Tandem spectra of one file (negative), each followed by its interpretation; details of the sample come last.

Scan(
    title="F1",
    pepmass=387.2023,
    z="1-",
    ions=[(59.0138, 100, "C2H3O2-"), (87.0087, 16, "C3H3O3-"), (97.0660, 16, "C6H9O-"), (140.1231, 13), (143.0719, 22, "C7H11O3-"), (368.1334, 14)]
)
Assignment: Composition C19H31O8-; not identified further. Eluted at 5.5 min. CE 30.

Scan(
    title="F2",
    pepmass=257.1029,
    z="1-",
    ions=[(57.0346, 91, "C3H5O-"), (59.0138, 64, "C2H3O2-"), (69.9021, 56), (97.0665, 49, "C6H9O-"), (111.0447, 53, "C6H7O2-"), (115.0391, 63, "C5H7O3-"), (153.0928, 85, "C9H13O2-"), (257.1061, 100)]
)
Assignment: Composition C12H17O6-; not identified further. Eluted at 5.5 min. CE 30.

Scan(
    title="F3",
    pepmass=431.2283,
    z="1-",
    ions=[(57.0347, 21, "C3H5O-"), (59.0137, 100, "C2H3O2-"), (87.0087, 36, "C3H3O3-"), (122.1075, 23), (143.0712, 34, "C7H11O3-")]
)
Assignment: Composition C21H35O9-; not identified further. Eluted at 5.4 min. CE 30.

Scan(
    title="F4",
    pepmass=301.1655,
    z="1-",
    ions=[(59.0139, 100, "C2H3O2-"), (87.0086, 24, "C3H3O3-"), (98.9941, 21), (176.9105, 19), (301.1653, 32, "precursor")]
)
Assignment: Composition C15H25O6-; not identified further. Eluted at 5.4 min. CE 30.

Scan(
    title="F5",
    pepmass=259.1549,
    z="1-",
    ions=[(59.0138, 67, "C2H3O2-"), (73.0294, 13, "C3H5O2-"), (87.0085, 100, "C3H3O3-"), (99.0454, 22, "C5H7O2-"), (111.0812, 19, "C7H11O-"), (143.0714, 15, "C7H11O3-"), (199.0997, 14), (259.1570, 35, "precursor")]
)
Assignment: Composition C13H23O5-; not identified further. Eluted at 5.4 min. CE 30.

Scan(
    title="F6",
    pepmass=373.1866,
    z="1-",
    ions=[(57.0347, 16, "C3H5O-"), (59.0138, 100, "C2H3O2-"), (87.0088, 25, "C3H3O3-"), (99.0458, 21, "C5H7O2-"), (113.0610, 22, "C6H9O2-"), (185.0124, 18), (284.2021, 19)]
)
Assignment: Composition C18H29O8-; not identified further. Eluted at 5.5 min. CE 30.

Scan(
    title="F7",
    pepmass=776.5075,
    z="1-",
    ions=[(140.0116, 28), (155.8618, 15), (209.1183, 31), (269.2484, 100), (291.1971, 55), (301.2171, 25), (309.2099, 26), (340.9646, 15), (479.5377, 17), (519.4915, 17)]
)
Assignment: No annotation. Eluted at 5.5 min. CE 30.

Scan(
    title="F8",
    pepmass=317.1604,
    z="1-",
    ions=[(57.0345, 17, "C3H5O-"), (59.0139, 100, "C2H3O2-"), (86.9191, 12), (87.0090, 41, "C3H3O3-"), (97.0654, 20, "C6H9O-"), (99.0449, 61, "C5H7O2-"), (113.0604, 27, "C6H9O2-"), (117.8912, 14), (154.0693, 13), (295.3256, 14), (317.1606, 31, "precursor")]
)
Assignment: Composition C15H25O7-; not identified further. Eluted at 5.4 min. CE 30.

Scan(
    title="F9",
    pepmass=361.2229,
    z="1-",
    ions=[(57.0348, 19, "C3H5O-"), (59.0140, 100, "C2H3O2-"), (85.8733, 14), (113.0611, 15, "C6H9O2-"), (261.0783, 17), (283.8448, 17)]
)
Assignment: Composition C18H33O7-; not identified further. Eluted at 5.5 min. CE 30.

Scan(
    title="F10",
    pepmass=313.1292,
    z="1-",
    ions=[(59.0139, 100, "C2H3O2-"), (87.0093, 33, "C3H3O3-"), (91.0220, 67), (295.2282, 26)]
)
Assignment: Composition C15H21O7-; not identified further. This ion alone may not settle the call. Eluted at 5.4 min. CE 30.

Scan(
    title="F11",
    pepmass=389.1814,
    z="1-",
    ions=[(59.0138, 100, "C2H3O2-"), (87.0089, 6, "C3H3O3-"), (101.8600, 5), (111.0447, 5, "C6H7O2-"), (196.9295, 5)]
)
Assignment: Composition C18H29O9-; not identified further. Eluted at 5.5 min. CE 30.

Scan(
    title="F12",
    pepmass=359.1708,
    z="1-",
    ions=[(59.0139, 100, "C2H3O2-"), (87.0089, 21, "C3H3O3-"), (97.0662, 20, "C6H9O-"), (99.0450, 20, "C5H7O2-")]
)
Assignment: Composition C17H27O8-; not identified further. Eluted at 5.4 min. CE 30.

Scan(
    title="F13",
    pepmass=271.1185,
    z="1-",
    ions=[(59.0138, 34, "C2H3O2-"), (87.0085, 53, "C3H3O3-"), (154.8322, 22), (227.1289, 26, "C12H19O4-"), (271.1198, 100, "precursor")]
)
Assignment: Composition C13H19O6-; not identified further. Eluted at 5.4 min. CE 30.

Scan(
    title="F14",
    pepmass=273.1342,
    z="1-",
    ions=[(57.0349, 25, "C3H5O-"), (59.0138, 100, "C2H3O2-"), (87.0087, 43, "C3H3O3-"), (111.0808, 19, "C7H11O-"), (138.0475, 18, "C11H6-•"), (143.0719, 27, "C7H11O3-"), (169.0886, 21), (171.9890, 20), (213.0782, 75), (220.0391, 16), (273.1357, 98, "precursor")]
)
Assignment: Composition C13H21O6-; not identified further. Eluted at 5.4 min. CE 30.

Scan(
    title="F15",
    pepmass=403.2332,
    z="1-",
    ions=[(59.0139, 100, "C2H3O2-"), (73.0297, 28, "C3H5O2-"), (87.0086, 27, "C3H3O3-"), (93.9704, 29), (97.0669, 28), (113.0235, 31, "C5H5O3-"), (113.0611, 38, "C6H9O2-")]
)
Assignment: Composition C20H35O8-; not identified further. Eluted at 5.4 min. CE 30.

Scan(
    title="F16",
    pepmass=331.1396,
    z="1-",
    ions=[(59.0138, 100, "C2H3O2-"), (60.9924, 7, "CHO3-"), (87.0084, 10, "C3H3O3-"), (194.7717, 7), (271.1181, 10, "C13H19O6-")]
)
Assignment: Composition C15H23O8-; not identified further. Eluted at 5.4 min. CE 30.

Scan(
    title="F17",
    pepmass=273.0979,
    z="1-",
    ions=[(57.0345, 19, "C3H5O-"), (59.0138, 85, "C2H3O2-"), (73.0292, 12, "C3H5O2-"), (87.0086, 46, "C3H3O3-"), (87.0450, 8, "C4H7O2-"), (97.0657, 13, "C6H9O-"), (99.0451, 11, "C5H7O2-"), (101.0242, 6, "C4H5O3-"), (111.0814, 5, "C7H11O-"), (113.0607, 14, "C6H9O2-"), (125.0608, 8, "C7H9O2-"), (125.0972, 8, "C8H13O-"), (127.0400, 11, "C6H7O3-"), (139.0763, 6, "C8H11O2-"), (143.0711, 10, "C7H11O3-"), (169.0869, 20, "C9H13O3-"), (185.0817, 6, "C9H13O4-"), (211.1344, 5), (213.0767, 100, "C10H13O5-"), (231.0872, 7, "C10H15O6-"), (255.1247, 10), (273.0982, 60, "precursor")]
)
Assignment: Composition C12H17O7-; not identified further. Eluted at 5.4 min. CE 30.

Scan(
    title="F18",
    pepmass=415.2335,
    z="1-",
    ions=[(59.0138, 100, "C2H3O2-"), (87.0090, 21, "C3H3O3-"), (113.0611, 14, "C6H9O2-"), (143.0717, 14, "C7H11O3-"), (158.0266, 11)]
)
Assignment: Composition C21H35O8-; not identified further. Eluted at 5.4 min. CE 30.

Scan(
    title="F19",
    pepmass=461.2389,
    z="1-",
    ions=[(59.0139, 100, "C2H3O2-"), (113.0615, 39, "C6H9O2-"), (191.1066, 30), (357.2863, 24)]
)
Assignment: Composition C22H37O10-; not identified further. Eluted at 5.5 min. CE 30.

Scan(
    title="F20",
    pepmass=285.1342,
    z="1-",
    ions=[(57.0347, 37, "C3H5O-"), (59.0139, 100, "C2H3O2-"), (87.0090, 46, "C3H3O3-"), (121.0300, 24, "C7H5O2-"), (202.1046, 26), (285.1334, 30, "precursor")]
)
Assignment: Composition C14H21O6-; not identified further. Eluted at 5.4 min. CE 30.

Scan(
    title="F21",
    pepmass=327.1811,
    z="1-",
    ions=[(59.0139, 100, "C2H3O2-"), (87.0090, 66, "C3H3O3-")]
)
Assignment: Composition C17H27O6-; not identified further. Eluted at 5.4 min. CE 30.

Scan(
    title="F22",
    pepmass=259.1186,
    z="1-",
    ions=[(57.0346, 16, "C3H5O-"), (59.0139, 44, "C2H3O2-"), (87.0085, 100, "C3H3O3-"), (99.0452, 21, "C5H7O2-"), (162.9243, 14), (259.1192, 95, "precursor")]
)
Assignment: Composition C12H19O6-; not identified further. Eluted at 5.5 min. CE 30.

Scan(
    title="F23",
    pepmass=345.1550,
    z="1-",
    ions=[(59.0138, 100, "C2H3O2-"), (87.0090, 19, "C3H3O3-"), (97.0668, 17, "C6H9O-"), (113.0609, 18, "C6H9O2-"), (159.0661, 20, "C7H11O4-"), (161.8161, 16), (162.1048, 15, "C11H14O-•"), (289.0978, 15), (345.1562, 41, "precursor")]
)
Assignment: Composition C16H25O8-; not identified further. Eluted at 5.4 min. CE 30.

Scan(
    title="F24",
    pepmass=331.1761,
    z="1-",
    ions=[(59.0138, 100, "C2H3O2-"), (87.0086, 23, "C3H3O3-"), (214.1072, 9), (271.1187, 19, "C13H19O6-"), (331.1789, 11, "precursor")]
)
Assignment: Composition C16H27O7-; not identified further. Eluted at 5.4 min. CE 30.

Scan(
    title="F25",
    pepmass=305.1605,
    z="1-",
    ions=[(59.0140, 100, "C2H3O2-"), (97.0655, 30, "C6H9O-"), (113.0605, 47, "C6H9O2-"), (141.0169, 80)]
)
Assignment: Composition C14H25O7-; not identified further. This ion alone may not settle the call. Eluted at 5.4 min. CE 30.

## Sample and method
Organism or sample type: Caenorhabditis elegans
Mass spectrometer: Thermo Orbitrap ID-X Tribrid
Sample metadata: method: negative mode lipidomics, C18; material: whole worms (day 1 adults); medium: NGM plates with OP50, 51 mM NaCl; time: day 1 adult; genotype: wild type; chromatography: Reversed phase; Thermo Accucore Vanquish C18+ UHPLC (100 x 2.1mm, 1.5um)
Data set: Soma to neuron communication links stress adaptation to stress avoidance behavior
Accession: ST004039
